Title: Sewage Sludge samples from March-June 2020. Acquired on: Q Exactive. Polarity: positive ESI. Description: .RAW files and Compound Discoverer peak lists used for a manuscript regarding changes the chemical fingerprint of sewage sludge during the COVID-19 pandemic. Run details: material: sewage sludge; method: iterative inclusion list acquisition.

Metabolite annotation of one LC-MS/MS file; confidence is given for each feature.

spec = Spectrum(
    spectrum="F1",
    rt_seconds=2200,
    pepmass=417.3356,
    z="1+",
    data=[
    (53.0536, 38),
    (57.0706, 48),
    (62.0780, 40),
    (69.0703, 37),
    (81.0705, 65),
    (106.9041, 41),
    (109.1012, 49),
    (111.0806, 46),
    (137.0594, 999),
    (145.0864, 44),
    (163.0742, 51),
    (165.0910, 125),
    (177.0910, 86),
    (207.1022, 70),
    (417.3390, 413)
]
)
Ion formula C27H45O3+; adduct and structure open.
Fragment ions: 417.3390 C27H45O3+ (precursor); 207.1022 C12H15O3+; 177.0910 C11H13O2+; 165.0910 C10H13O2+; 145.0864 C7H13O3+; 137.0594 C8H9O2+; 111.0806 C7H11O+; 109.1012 C8H13+; 81.0705 C6H9+; 57.0706 C4H9+

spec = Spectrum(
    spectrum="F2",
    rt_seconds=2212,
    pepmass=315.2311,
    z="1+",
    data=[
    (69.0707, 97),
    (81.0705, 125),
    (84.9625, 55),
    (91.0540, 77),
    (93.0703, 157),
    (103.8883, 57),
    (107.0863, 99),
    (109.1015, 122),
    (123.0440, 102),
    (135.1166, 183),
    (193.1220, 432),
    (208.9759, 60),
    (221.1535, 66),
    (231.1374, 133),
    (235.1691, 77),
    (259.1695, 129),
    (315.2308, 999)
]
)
C21H31O2+; most likely C21H30O2 as [M+H]+. No structure assigned.
Candidates for C21H30O2 [M+H]+, with the chance of each: delta9-Tetrahydrocannabinol, CCCCCc1cc(O)c2c(c1)OC(C)(C)C1CCC(C)=CC21 (10%); Cannabidiol, C=C(C)C1CCC(C)=CC1c1c(O)cc(CCCCC)cc1O (10%); Isotetrahydrocannabinol, C=C(C)C1CCC2(C)CC1c1c(O)cc(CCCCC)cc1O2 (4%); C=C(C)C1CCC=C(C)C1c1c(O)cc(CCCCC)cc1O (4%); CC=CC1CCC(C)=CC1c1c(O)cc(CCCCC)cc1O (4%); not listed (68%)
Fragment ions: 315.2308 C21H31O2+ (precursor); 259.1695 C17H23O2+ loss of C4H8; 235.1691 C15H23O2+ loss of C6H8; 221.1535 C14H21O2+ loss of C7H10; 193.1220 C12H17O2+; 135.1166 C10H15+; 123.0440 C7H7O2+; 109.1015 C8H13+; 107.0863 C8H11+; 93.0703 C7H9+; 91.0540 C7H7+; 81.0705 C6H9+; 69.0707 C5H9+

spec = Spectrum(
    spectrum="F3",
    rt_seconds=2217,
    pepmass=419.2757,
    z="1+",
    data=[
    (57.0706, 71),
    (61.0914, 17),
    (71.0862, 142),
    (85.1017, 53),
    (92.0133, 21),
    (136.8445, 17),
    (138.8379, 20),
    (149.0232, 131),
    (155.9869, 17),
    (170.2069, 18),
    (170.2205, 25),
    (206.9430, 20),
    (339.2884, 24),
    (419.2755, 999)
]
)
C23H40NaO5+; most likely C23H40O5 as [M+Na]+. No structure assigned. Another ion of the same compound would help confirm this.
Fragment ions: 419.2755 C23H40NaO5+ (precursor); 149.0232 C8H5O3+; 85.1017 C6H13+; 71.0862 C5H11+; 57.0706 C4H9+

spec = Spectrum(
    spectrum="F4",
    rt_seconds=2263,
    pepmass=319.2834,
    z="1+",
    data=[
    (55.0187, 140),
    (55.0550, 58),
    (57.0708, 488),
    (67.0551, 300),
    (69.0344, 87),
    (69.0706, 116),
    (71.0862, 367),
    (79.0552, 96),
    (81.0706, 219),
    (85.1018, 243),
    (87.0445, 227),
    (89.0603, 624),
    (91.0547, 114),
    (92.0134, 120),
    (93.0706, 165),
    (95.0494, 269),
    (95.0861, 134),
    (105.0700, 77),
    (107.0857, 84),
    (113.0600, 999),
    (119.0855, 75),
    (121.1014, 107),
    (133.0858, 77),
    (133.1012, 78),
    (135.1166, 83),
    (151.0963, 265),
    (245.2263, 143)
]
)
C18H39O4+; most likely C18H38O4 as [M+H]+. No structure assigned. Likely class: Organooxygen compounds.
Fragment ions: 151.0963 C6H15O4+; 135.1166 C10H15+; 133.1012 C10H13+; 121.1014 C9H13+; 119.0855 C9H11+; 113.0600 C6H9O2+; 107.0857 C8H11+; 105.0700 C8H9+; 95.0861 C7H11+; 95.0494 C6H7O+; 93.0706 C7H9+; 91.0547 C7H7+; 87.0445 C4H7O2+; 85.1018 C6H13+; 81.0706 C6H9+; 79.0552 C6H7+; 71.0862 C5H11+; 69.0706 C5H9+; 69.0344 C4H5O+; 67.0551 C5H7+; 57.0708 C4H9+; 55.0550 C4H7+; 55.0187 C3H3O+

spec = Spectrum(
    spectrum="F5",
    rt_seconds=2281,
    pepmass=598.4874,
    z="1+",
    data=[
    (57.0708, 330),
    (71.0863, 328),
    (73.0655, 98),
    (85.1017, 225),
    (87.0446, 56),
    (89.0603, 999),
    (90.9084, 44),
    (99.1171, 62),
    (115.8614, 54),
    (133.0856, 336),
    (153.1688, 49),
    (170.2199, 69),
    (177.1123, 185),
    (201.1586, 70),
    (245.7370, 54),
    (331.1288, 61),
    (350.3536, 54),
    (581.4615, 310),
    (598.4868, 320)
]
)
C31H68NO9+; most likely C31H64O9 as [M+NH4]+. No structure assigned. Likely class: Organooxygen compounds.
Candidates for C31H64O9 [M+NH4]+, with the chance of each: CCCCCCCCCCCCCCCOCCOCCOCCOCCOCCOCCOCCOCCO (30%); not listed (70%)
Fragment ions: 598.4868 C31H68NO9+ (precursor); 99.1171 C7H15+; 87.0446 C4H7O2+; 85.1017 C6H13+; 73.0655 C4H9O+; 71.0863 C5H11+; 57.0708 C4H9+

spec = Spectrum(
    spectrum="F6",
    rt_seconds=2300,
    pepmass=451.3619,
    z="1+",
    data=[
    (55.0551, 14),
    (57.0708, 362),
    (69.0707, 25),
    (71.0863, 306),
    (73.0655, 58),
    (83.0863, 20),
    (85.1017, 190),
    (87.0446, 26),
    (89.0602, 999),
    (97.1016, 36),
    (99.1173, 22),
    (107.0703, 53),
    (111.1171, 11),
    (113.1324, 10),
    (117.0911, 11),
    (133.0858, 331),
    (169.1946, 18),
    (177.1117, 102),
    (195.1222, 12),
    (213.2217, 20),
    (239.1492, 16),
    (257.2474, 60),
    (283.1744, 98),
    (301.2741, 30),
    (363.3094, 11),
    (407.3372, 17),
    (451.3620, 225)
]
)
Ion formula C24H51O7+; adduct and structure open. Likely class: Organooxygen compounds.
Fragment ions: 451.3620 C24H51O7+ (precursor); 257.2474 C16H33O2+; 107.0703 C4H11O3+; 85.1017 C6H13+; 73.0655 C4H9O+; 71.0863 C5H11+; 57.0708 C4H9+

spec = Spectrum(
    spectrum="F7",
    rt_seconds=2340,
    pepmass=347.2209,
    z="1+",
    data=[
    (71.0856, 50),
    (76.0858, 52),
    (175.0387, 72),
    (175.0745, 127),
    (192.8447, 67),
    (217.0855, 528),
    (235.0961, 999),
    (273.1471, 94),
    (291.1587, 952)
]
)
C21H31O4+; most likely C21H30O4 as [M+H]+. No structure assigned.
Candidates for C21H30O4 [M+H]+, with the chance of each: Deoxyhumulone, CC(C)=CCc1c(O)c(CC=C(C)C)c(O)c(C(=O)CC(C)C)c1O (21%); deoxyadlupulone, CCC(C)C(=O)c1c(O)c(CC=C(C)C)c(O)c(CC=C(C)C)c1O (10%); not listed (69%)
Fragment ions: 235.0961 C13H15O4+; 217.0855 C13H13O3+; 175.0387 C10H7O3+; 71.0856 C5H11+

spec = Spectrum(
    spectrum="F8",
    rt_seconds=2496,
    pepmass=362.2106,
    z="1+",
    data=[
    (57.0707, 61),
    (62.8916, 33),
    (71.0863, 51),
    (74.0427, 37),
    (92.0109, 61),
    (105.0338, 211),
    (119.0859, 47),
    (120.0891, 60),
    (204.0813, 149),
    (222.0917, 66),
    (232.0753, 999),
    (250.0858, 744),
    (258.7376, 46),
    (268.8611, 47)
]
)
Octocrylene, CCCCC(CC)COC(=O)C(C#N)=C(c1ccccc1)c1ccccc1; C24H27NO2, [M+H]+. No standard was run. Likely class: Benzene and substituted derivatives.
Candidates for C24H27NO2 [M+H]+, with the chance of each: Octocrylene, CCCCC(CC)COC(=O)C(C#N)=C(c1ccccc1)c1ccccc1 (93%); not listed (7%)
Fragment ions: 232.0753 C16H10NO+; 222.0917 C15H12NO+; 204.0813 C15H10N+; 119.0859 C9H11+; 105.0338 C7H5O+; 71.0863 C5H11+; 57.0707 C4H9+

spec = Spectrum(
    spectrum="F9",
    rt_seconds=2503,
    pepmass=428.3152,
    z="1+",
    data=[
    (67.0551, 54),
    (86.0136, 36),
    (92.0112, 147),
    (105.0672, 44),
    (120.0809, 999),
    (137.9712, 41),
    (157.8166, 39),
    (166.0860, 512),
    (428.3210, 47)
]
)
C27H42NO3+; most likely C27H41NO3 as [M+H]+. No structure assigned. Likely class: Carboxylic acids and derivatives.
Fragment ions: 428.3210 C27H42NO3+ (precursor); 166.0860 C9H12NO2+; 120.0809 C8H10N+; 67.0551 C5H7+

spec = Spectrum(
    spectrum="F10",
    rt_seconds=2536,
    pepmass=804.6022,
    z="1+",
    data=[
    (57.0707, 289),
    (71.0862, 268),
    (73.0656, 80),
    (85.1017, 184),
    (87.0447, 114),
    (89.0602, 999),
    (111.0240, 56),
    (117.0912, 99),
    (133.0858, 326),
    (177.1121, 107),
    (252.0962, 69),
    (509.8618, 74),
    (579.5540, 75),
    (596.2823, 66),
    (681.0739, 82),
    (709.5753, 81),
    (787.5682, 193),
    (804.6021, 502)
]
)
C40H86NO14+; most likely C40H82O14 as [M+NH4]+. No structure assigned. Likely class: Organooxygen compounds.
Candidates for C40H82O14 [M+NH4]+, with the chance of each: CCCCCCCCCCCCCCOCCOCCOCCOCCOCCOCCOCCOCCOCCOCCOCCOCCOCCO (51%); not listed (49%)
Fragment ions: 804.6021 C40H86NO14+ (precursor); 177.1121 C8H17O4+; 133.0858 C6H13O3+; 117.0912 C6H13O2+; 89.0602 C4H9O2+; 87.0447 C4H7O2+; 85.1017 C6H13+; 73.0656 C4H9O+; 71.0862 C5H11+; 57.0707 C4H9+

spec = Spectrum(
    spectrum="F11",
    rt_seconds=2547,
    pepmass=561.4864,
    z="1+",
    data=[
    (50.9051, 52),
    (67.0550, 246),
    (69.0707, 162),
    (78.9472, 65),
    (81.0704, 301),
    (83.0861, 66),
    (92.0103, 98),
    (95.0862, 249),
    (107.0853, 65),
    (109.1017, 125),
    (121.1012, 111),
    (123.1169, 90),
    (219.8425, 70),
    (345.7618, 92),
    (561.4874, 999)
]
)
Ion formula C36H65O4+; adduct and structure open.
Fragment ions: 561.4874 C36H65O4+ (precursor); 123.1169 C9H15+; 121.1012 C9H13+; 109.1017 C8H13+; 107.0853 C8H11+; 95.0862 C7H11+; 83.0861 C6H11+; 81.0704 C6H9+; 69.0707 C5H9+; 67.0550 C5H7+

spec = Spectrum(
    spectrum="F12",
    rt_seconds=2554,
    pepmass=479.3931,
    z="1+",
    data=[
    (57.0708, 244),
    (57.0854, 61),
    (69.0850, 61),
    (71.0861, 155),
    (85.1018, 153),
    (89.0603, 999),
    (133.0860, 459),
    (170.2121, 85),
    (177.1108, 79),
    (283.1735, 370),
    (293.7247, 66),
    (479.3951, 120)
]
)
C26H55O7+; most likely C26H54O7 as [M+H]+. No structure assigned.
Candidates for C26H54O7 [M+H]+, with the chance of each: 3,6,9,12,15,18-Hexaoxadotriacontan-1-ol, CCCCCCCCCCCCCCOCCOCCOCCOCCOCCOCCO (29%); CCCCCCCCCCCCC(C)OCCOCCOCCOCCOCCOCCO (in silico) (5%); not listed (66%)
Fragment ions: 479.3951 C26H55O7+ (precursor); 85.1018 C6H13+; 71.0861 C5H11+; 57.0708 C4H9+

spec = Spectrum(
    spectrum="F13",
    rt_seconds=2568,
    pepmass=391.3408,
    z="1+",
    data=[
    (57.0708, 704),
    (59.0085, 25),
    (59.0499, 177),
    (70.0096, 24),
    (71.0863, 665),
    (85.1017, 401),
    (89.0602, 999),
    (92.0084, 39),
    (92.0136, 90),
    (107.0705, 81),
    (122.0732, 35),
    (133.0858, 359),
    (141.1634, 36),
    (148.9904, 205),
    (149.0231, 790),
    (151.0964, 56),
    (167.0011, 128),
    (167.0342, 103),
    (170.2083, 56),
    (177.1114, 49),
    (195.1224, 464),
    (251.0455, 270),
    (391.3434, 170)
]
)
C22H47O5+; most likely C22H46O5 as [M+H]+. No structure assigned. Likely class: Organooxygen compounds.
Candidates for C22H46O5 [M+H]+, with the chance of each: 2-[2-[2-(2-tetradecoxyethoxy)ethoxy]ethoxy]ethanol, CCCCCCCCCCCCCCOCCOCCOCCOCCO (46%); not listed (54%)
Fragment ions: 391.3434 C22H47O5+ (precursor); 195.1224 C8H19O5+; 151.0964 C6H15O4+; 107.0705 C4H11O3+; 85.1017 C6H13+; 71.0863 C5H11+; 59.0499 C3H7O+; 57.0708 C4H9+

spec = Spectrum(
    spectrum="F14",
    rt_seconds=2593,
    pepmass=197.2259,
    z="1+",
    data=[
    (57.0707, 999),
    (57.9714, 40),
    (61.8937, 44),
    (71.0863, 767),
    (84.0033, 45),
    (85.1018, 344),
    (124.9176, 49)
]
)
Ion formula C14H29+; adduct and structure open.
Candidates for C14H30O [M+H-H2O]+, with the chance of each: tetradecan-1-ol, CCCCCCCCCCCCCCO (25%); not listed (75%)
Fragment ions: 85.1018 C6H13+; 71.0863 C5H11+; 57.0707 C4H9+

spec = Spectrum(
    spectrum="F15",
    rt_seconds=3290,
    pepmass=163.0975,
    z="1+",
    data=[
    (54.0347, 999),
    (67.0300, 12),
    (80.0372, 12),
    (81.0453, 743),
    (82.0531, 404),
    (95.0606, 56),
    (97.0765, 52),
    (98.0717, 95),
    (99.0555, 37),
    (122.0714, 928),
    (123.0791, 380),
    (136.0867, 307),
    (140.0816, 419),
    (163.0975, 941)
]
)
Ion formula C8H11N4+; adduct and structure open.
Fragment ions: 163.0975 C8H11N4+ (precursor); 136.0867 C7H10N3+ loss of HCN; 123.0791 C6H9N3+•; 122.0714 C6H8N3+ loss of C2H3N; 98.0717 C4H8N3+ loss of C4H3N; 97.0765 C5H9N2+ loss of C3H2N2; 95.0606 C5H7N2+ loss of C3H4N2; 81.0453 C4H5N2+ loss of C4H6N2; 54.0347 C3H4N+

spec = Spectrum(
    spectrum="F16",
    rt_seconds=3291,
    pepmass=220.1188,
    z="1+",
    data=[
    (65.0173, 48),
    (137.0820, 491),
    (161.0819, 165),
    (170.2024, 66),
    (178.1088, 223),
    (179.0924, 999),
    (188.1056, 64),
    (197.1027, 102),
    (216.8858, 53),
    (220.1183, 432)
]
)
Ion formula C10H14N5O+; adduct and structure open.
Fragment ions: 220.1183 C10H14N5O+ (precursor); 179.0924 C8H11N4O+ loss of C2H3N; 178.1088 C8H12N5+ loss of C2H2O; 161.0819 C8H9N4+ loss of C2H5NO; 137.0820 C6H9N4+ loss of C4H5NO
